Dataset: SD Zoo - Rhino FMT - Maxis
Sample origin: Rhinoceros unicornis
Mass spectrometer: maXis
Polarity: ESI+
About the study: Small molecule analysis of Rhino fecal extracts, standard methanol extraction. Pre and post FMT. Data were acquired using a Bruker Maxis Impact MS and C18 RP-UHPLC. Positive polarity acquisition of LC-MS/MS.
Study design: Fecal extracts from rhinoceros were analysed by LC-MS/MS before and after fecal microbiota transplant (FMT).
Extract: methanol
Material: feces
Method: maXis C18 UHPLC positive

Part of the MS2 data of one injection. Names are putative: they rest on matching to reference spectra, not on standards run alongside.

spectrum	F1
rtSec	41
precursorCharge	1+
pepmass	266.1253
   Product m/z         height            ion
       98.0636              8
      110.0351              5     C4H4N3O+
      119.0049              5
      134.0948              8
      150.0777            100      C6H8N5+
      151.0818             14
      153.0399             12
      168.0664              6    C8H10NO3+
      209.0785              9
$$$$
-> C11H16N5O3+; most likely C11H15N5O3 as [M+H]+. No structure assigned. Likely class: Purine nucleosides.

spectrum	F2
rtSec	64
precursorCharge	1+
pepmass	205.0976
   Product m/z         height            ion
       91.0532              3
      115.0544             22        C9H7+
      117.0568             14      C8H7N+•
      118.0656             96       C8H8N+
      119.0686              8
      130.0669             18
      132.0483              5
      132.0806             23      C9H10N+
      141.0555              3
      142.0651             14      C10H8N+
      143.0737             43     C10H9N+•
      144.0804             46     C10H10N+
      145.0851              5
      146.0602            100      C9H8NO+
      147.0636             16
      155.0632              3
      159.0944              6
      160.0434              3
      170.0602             11     C11H8NO+
      171.0608              4
      178.0508             15
      188.0716             11   C11H10NO2+
$$$$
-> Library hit: Tryptophan; C11H12N2O2; [M+H]+; NC(Cc1c[nH]c2ccccc12)C(=O)O. Class: Indoles and derivatives.

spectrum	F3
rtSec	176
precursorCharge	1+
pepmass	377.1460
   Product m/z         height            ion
      101.0587              4
      103.0561              5
      137.0951              4
      166.0871              4    C9H12NO2+
      172.0867             27    C10H10N3+
      183.0813              4     C13H11O+
      198.0677             11    C11H8N3O+
      200.0786              4
      200.1347              4
      203.0194              4
      216.0778             20  C11H10N3O2+
      216.1213              4
      243.0884            100  C12H11N4O2+
      244.0909             11
      245.0942              4
      249.0380              4
      301.1251              4
      359.1356              4  C17H19N4O5+
      377.1470             42 C17H21N4O6+ (precursor)
$$$$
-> Riboflavin, Cc1cc2nc3c(=O)[nH]c(=O)nc-3n(CC(O)C(O)C(O)CO)c2cc1C; C17H20N4O6, [M+H]+. No standard was run. Likely class: Pteridines and derivatives.
Chance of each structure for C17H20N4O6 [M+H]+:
Riboflavin, Cc1cc2nc3c(=O)[nH]c(=O)nc-3n(CC(O)C(O)C(O)CO)c2cc1C 93%
not listed 7%

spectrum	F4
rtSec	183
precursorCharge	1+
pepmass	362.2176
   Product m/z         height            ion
      100.0758             26     C5H10NO+
      101.0605             23      C5H9O2+
      112.0749             15
      140.0701             26    C7H10NO2+
      149.0951             15
      152.0731             21
      163.1115             13     C11H15O+
      184.1328             27   C10H18NO2+
      188.0929              9    C8H14NO4+
      226.1459             11
      238.1811             13   C14H24NO2+
      266.1768             34   C15H24NO3+
      284.1873             40   C15H26NO4+
      290.1796             10
      300.2146             11
      302.1966            100   C15H28NO5+
      303.2001             17
      308.1841             16
      326.1950             21
      327.1998              9
      344.2090             20   C17H30NO6+
      362.2183             64 C17H32NO7+ (precursor)
$$$$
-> C17H32NO7+; most likely C17H31NO7 as [M+H]+. No structure assigned.

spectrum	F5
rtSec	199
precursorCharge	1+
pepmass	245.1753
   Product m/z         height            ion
       79.0555             13
       81.0704             13        C6H9+
       91.0548             12        C7H7+
       93.0707             40        C7H9+
       95.0850             15       C7H11+
      105.0704             23        C8H9+
      107.0858             81       C8H11+
      109.1015             19       C8H13+
      119.0858             44       C9H11+
      120.0892              6
      121.1016            100       C9H13+
      123.1163              7       C9H15+
      125.0593              7      C7H9O2+
      125.0966              7      C8H13O+
      133.1021             13      C10H13+
      135.1173             14      C10H15+
      139.0758              8
      153.0911              8
      161.1329             52      C12H17+
      162.1366             11
      163.1485             62      C12H19+
      209.1533              7    C13H21O2+
$$$$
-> C13H25O4+; most likely C13H24O4 as [M+H]+. No structure assigned. Likely class: Prenol lipids.

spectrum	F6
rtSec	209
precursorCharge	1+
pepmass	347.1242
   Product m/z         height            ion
      199.0856              8
      213.0657             12   C12H9N2O2+
      227.0811             10  C13H11N2O2+
      227.1188              9   C14H15N2O+
      229.1003              9
      241.0980             14  C14H13N2O2+
      255.0762             34  C14H11N2O3+
      255.1137             17  C15H15N2O2+
      257.0952              7
      265.0986              7  C16H13N2O2+
      269.0919             22  C15H13N2O3+
      273.0873             12  C14H13N2O4+
      283.1084             55  C16H15N2O3+
      284.1122              7
      287.1012              8
      293.0931             17  C17H13N2O3+
      301.1166              7
      311.1036            100  C17H15N2O4+
      312.1071             21
      329.1140             97  C17H17N2O5+
      330.1170             17
      347.1251             15 C17H19N2O6+ (precursor)
$$$$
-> C17H19N2O6+; most likely C17H18N2O6 as [M+H]+. No structure assigned.
Chance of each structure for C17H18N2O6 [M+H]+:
O=Cc1cc(CCC(=O)O)c(Cc2[nH]c(C=O)cc2CCC(=O)O)[nH]1 20%
not listed 80%

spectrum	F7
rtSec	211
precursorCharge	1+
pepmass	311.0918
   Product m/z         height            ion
      107.0497             12       C7H7O+
      121.0287              3
      145.0648              7      C10H9O+
      147.0446              3
      191.0852              3
      209.0975              2
      211.0749              5
      219.0807             13     C16H11O+
      220.0858              3
      221.0962              4     C16H13O+
      223.0753              2
      231.0805              4     C17H11O+
      237.0912             13    C16H13O2+
      238.0956              2
      247.0760            100    C17H11O2+
      248.0794             18
      249.0883              4
      265.0862             14    C17H13O3+
      266.0883              2
      275.0704              5    C18H11O3+
      293.0808              3
      311.0920              6 C18H15O5+ (precursor)
$$$$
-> Ion formula C18H15O5+; adduct and structure open.

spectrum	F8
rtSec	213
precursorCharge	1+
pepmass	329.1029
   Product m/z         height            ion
      107.0496             19       C7H7O+
      144.0569             10
      145.0652              9      C10H9O+
      191.0846             14
      194.0744              5
      209.0984              9
      211.0766              5    C14H11O2+
      219.0806             36     C16H11O+
      220.0855              8
      221.0945              7
      229.0777              7
      235.0767              5    C16H11O2+
      237.0920             48    C16H13O2+
      238.0949              6
      247.0758            100    C17H11O2+
      248.0800             18
      249.0899              8
      263.0707             21    C17H11O3+
      264.0731              5
      265.0860             26    C17H13O3+
      267.1018              7    C17H15O3+
      293.0772              6
$$$$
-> C18H17O6+; most likely C18H16O6 as [M+H]+. No structure assigned.

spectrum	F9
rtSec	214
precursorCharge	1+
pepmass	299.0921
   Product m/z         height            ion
      107.0496              8       C7H7O+
      107.0856              6
      145.0654              7      C10H9O+
      165.0702              8       C13H9+
      171.0423              7
      179.0850             30
      183.0803             23     C13H11O+
      197.0599              7     C13H9O2+
      197.0963             14     C14H13O+
      207.0800             35
      208.0846              7
      210.0679             21   C14H10O2+•
      211.0772             28
      225.0911             92    C15H13O2+
      226.0939             15
      235.0755              6    C16H11O2+
      253.0869            100    C16H13O3+
      254.0886             11
      257.0808             90    C15H13O4+
      258.0862             11
      271.0941             18
      299.0905              9 C17H15O5+ (precursor)
$$$$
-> Ion formula C17H15O5+; adduct and structure open.

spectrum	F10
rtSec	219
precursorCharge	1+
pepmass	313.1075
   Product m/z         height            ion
      107.0491              3
      131.0494              4       C9H7O+
      193.1017              2
      197.0972              2
      203.0860              6      C16H11+
      206.0736              2
      207.0809              5     C15H11O+
      219.0809              4
      221.0965             30     C16H13O+
      222.0998              5
      225.0914             20    C15H13O2+
      226.0953              3
      231.0810             45     C17H11O+
      232.0850             10
      235.0760              8    C16H11O2+
      249.0913            100    C17H13O2+
      250.0947             17
      253.0865              5    C16H13O3+
      263.0707              5    C17H11O3+
$$$$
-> C18H17O5+; most likely C18H16O5 as [M+H]+. No structure assigned.

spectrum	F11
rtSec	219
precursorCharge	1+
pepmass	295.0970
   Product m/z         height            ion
      107.0498              4       C7H7O+
      131.0481              4
      178.0770              4
      193.1017              5      C15H13+
      202.0783              7
      203.0854             15      C16H11+
      204.0896              3
      206.0736              6
      207.0813              9     C15H11O+
      219.0810              9     C16H11O+
      220.0880              3
      221.0961             55     C16H13O+
      222.0997              7
      225.0908             12    C15H13O2+
      231.0811            100     C17H11O+
      232.0842             20
      235.0760             14    C16H11O2+
      248.0822              5
      249.0911            100    C17H13O2+
      250.0950             15
      253.0851              3
      263.0714              6    C17H11O3+
$$$$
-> Ion formula C18H15O4+; adduct and structure open.

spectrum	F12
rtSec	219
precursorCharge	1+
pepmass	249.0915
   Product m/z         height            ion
      178.0788              5
      193.1009              6      C15H13+
      202.0780             31     C16H10+•
      203.0855             34      C16H11+
      204.0901              6
      206.0718              7
      207.0802              7     C15H11O+
      219.0813              6     C16H11O+
      220.0891              3
      221.0965             27     C16H13O+
      222.0994              6
      231.0811            100     C17H11O+
      232.0856             21
      233.0889              3
      235.0753              7    C16H11O2+
      247.0767              3
      249.0910             20 C17H13O2+ (precursor)
$$$$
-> Ion formula C17H13O2+; adduct and structure open.

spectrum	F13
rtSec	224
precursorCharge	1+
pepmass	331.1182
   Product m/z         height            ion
      107.0495             10       C7H7O+
      145.0649              7      C10H9O+
      173.0605             10     C11H9O2+
      179.0859              7      C14H11+
      197.0974              6     C14H13O+
      207.0809             17     C15H11O+
      210.0684              9
      211.0746              4
      221.0970             36     C16H13O+
      222.1001              6
      225.0916             61    C15H13O2+
      226.0951              9
      239.1081              9    C16H15O2+
      249.0916             58    C17H13O2+
      250.0944             12
      253.0856              8    C16H13O3+
      267.1020            100    C17H15O3+
      268.1056             18
      271.0979              5    C16H15O4+
      277.0863             18    C18H13O3+
      295.0966             28    C18H15O4+
      296.0998              4
$$$$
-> C18H19O6+; most likely C18H18O6 as [M+H]+. No structure assigned.

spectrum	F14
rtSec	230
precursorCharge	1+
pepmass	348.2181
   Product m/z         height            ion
       83.0497              6       C5H7O+
       91.0538              3
      101.0611              6
      111.0772              3
      118.0649              9       C8H8N+
      120.0807              3
      125.0949              5
      145.1045              4
      149.1313              3
      150.0955              3
      160.1158              3
      202.1580              9
      230.1553             84    C15H20NO+
      231.1574             12
      232.1670              3
      248.1646             16   C15H22NO2+
      249.1646              5      C19H21+
      250.1741              3
      267.1045              3
      273.1213              2
      275.1979              3
      348.2179            100 C20H30NO4+ (precursor)
$$$$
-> Ion formula C20H30NO4+; adduct and structure open.

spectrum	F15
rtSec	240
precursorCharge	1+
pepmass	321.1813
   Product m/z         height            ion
       83.0855             20       C6H11+
      107.0870              4
      108.0812            100      C7H10N+
      109.0838              9
      126.0915             33     C7H12NO+
      127.0966              4
      134.0954              6
      135.0974              5
      136.0764             86     C8H10NO+
      137.0834              6
      147.1204              5
      148.0815              5
      150.0923             94     C9H12NO+
      151.0970              9
      168.1035             97
      169.1041              8
      178.0858             38
      196.0975             20   C10H14NO3+
      207.0314              5
      233.1687              8
      261.1571              8
      275.1747              9
$$$$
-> C17H25N2O4+; most likely C17H24N2O4 as [M+H]+. No structure assigned.

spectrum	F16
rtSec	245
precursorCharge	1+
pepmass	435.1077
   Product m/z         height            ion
      107.0495             52       C7H7O+
      108.0563              4
      127.0513             11
      153.0182              5      C7H5O4+
      297.0401              5     C16H9O6+
      311.0566             30    C17H11O6+
      312.0592              7
      323.0547             63    C18H11O6+
      324.0605             15
      329.0850              4
      356.0660              4
      371.0934              6    C23H15O5+
      384.0650              9
      399.0857             49    C24H15O6+
      400.0909             11
      401.0626              8
      402.0728             16   C23H14O7+•
      403.0822              4    C23H15O7+
      417.0976            100    C24H17O7+
      418.0992             18
      419.1039              6
      435.1085             17 C24H19O8+ (precursor)
$$$$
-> Ion formula C24H19O8+; adduct and structure open.

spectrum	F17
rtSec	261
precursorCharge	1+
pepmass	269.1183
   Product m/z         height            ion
       91.0551              6        C7H7+
      105.0708              4
      119.0865              5       C9H11+
      121.0654             11       C8H9O+
      121.1009              5       C9H13+
      123.0805              3
      133.0664             19
      133.1020              5      C10H13+
      135.0844              7
      147.0766              4
      161.0621              5
      162.0623              6
      163.0756              4    C10H11O2+
      175.0754            100    C11H11O2+
      176.0783             15
      181.0647              4      C13H9O+
      209.0957             12
      212.0821              7
      225.0925              3
      251.1101             14
      252.1013              3
      269.1155              9 C17H17O3+ (precursor)
$$$$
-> Ion formula C17H17O3+; adduct and structure open.
Chance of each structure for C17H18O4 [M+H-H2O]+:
Diphenolic acid, CC(CCC(=O)O)(c1ccc(O)cc1)c1ccc(O)cc1 30%
not listed 70%

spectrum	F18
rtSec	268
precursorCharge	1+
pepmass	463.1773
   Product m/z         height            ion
      107.0494             17       C7H7O+
      133.0656             73       C9H9O+
      145.0645             17      C10H9O+
      147.0445             40      C9H7O2+
      207.0820             12     C15H11O+
      225.0909             36    C15H13O2+
      251.1059             38
      253.0863            100    C16H13O3+
      254.0899             13
      261.0921             22    C18H13O2+
      262.0975             15
      267.1029             18    C17H15O3+
      279.1027             59    C18H15O3+
      280.1035             13
      291.1053             14
      293.1161             12
      295.0989             20
      399.1579             13
      409.1448             14    C27H21O4+
      427.1541             49    C27H23O5+
      428.1607             24
      445.1636             18
$$$$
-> Ion formula C27H27O7+; adduct and structure open.

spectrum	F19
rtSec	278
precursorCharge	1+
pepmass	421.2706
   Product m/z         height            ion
       81.0452             27      C4H5N2+
       83.0623              6
       95.0597              5      C5H7N2+
      109.0654              4       C7H9O+
      119.0866              5       C9H11+
      123.0816              9      C8H11O+
      127.0509             95    C5H7N2O2+
      145.1020              7      C11H13+
      171.1076              4
      175.0327              4
      177.1265              5
      191.0668              4   C6H11N2O5+
      193.0860              6    C11H13O3+
      314.2129              5   C20H28NO2+
      329.1046              6
      357.2591              7
      363.1760              7
      375.2641             39  C22H35N2O3+
      376.2666             14
      383.1452              5
      403.2616              8  C23H35N2O4+
      421.2708            100 C23H37N2O5+ (precursor)
$$$$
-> Ion formula C23H37N2O5+; adduct and structure open.

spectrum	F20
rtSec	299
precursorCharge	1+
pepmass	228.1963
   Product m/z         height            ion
       67.0558             13
       79.0556              9
       81.0707             51        C6H9+
       83.0904              8
       91.0543             11        C7H7+
       93.0706              9        C7H9+
       95.0857            100       C7H11+
       96.0862              5
      107.0850              4       C8H11+
      109.0680              5
      109.1009             28       C8H13+
      121.1047              5
      127.0749              5     C7H11O2+
      133.1006             11      C10H13+
      149.1299              6
      175.1510              7
$$$$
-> Ion formula C13H26NO2+; adduct and structure open.

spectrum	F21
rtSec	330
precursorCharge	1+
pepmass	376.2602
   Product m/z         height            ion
      125.0717              3     C6H9N2O+
      126.0556              3     C6H8NO2+
      191.1177              1
      192.1039              1
      208.1451              5   C11H18N3O+
      209.1287             18  C11H17N2O2+
      210.1289              2
      218.1298              8   C12H16N3O+
      219.1145              3  C12H15N2O2+
      274.1928              2   C16H24N3O+
      275.1758             12  C16H23N2O2+
      276.1812              2
      292.2026             27  C16H26N3O2+
      293.1865             17  C16H25N2O3+
      294.1910              3
      302.1875             33  C17H24N3O2+
      303.1905              6
      304.1931              1
      343.2273              1
      358.2495              3  C21H32N3O2+
      359.2537              1
      376.2593            100 C21H34N3O3+ (precursor)
$$$$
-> Ion formula C21H34N3O3+; adduct and structure open. Likely class: Benzene and substituted derivatives.

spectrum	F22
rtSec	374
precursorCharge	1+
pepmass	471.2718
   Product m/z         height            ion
       85.1018              5       C6H13+
       95.0855              5       C7H11+
       98.9847              5       H4O4P+
      123.0456              3
      123.1152              3
      155.0112             15     C3H8O5P+
      173.0194              6
      197.0805              2
      223.0978              2
      269.1314              2
      297.2441              9    C18H33O3+
      299.2596            100    C18H35O3+
      300.2616             17
      301.2647              2
$$$$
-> Lipid LPG 15:0 (C21H43O9P, [M+H]+); chains and positions are not fixed.

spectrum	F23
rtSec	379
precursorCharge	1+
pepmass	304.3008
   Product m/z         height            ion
       65.0395              2
       91.0548            100        C7H7+
       92.0572              9
      212.2382             90     C14H30N+
      213.2402             11
      304.3011             74 C21H38N+ (precursor)
$$$$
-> Ion formula C21H38N+; adduct and structure open. Likely class: Benzene and substituted derivatives.

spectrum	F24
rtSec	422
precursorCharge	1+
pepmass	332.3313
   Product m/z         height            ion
       91.0547             62        C7H7+
       92.0588              4
      240.2692            100     C16H34N+
      241.2740             11
      332.3309             90 C23H42N+ (precursor)
$$$$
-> [M]+ of C23H42N: Benzyl-dimethyl-tetradecylammonium, CCCCCCCCCCCCCC[N+](C)(C)Cc1ccccc1, or an isomer much like it. Likely class: Benzene and substituted derivatives.
Chance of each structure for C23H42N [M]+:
Benzyl-dimethyl-tetradecylammonium, CCCCCCCCCCCCCC[N+](C)(C)Cc1ccccc1 97%
not listed 3%

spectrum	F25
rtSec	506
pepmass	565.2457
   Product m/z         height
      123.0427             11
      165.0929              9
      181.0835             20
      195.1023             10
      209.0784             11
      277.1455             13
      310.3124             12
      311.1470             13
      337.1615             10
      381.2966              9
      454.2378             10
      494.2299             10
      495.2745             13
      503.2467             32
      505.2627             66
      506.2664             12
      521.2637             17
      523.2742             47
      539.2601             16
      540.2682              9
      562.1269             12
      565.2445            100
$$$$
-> Not annotated.
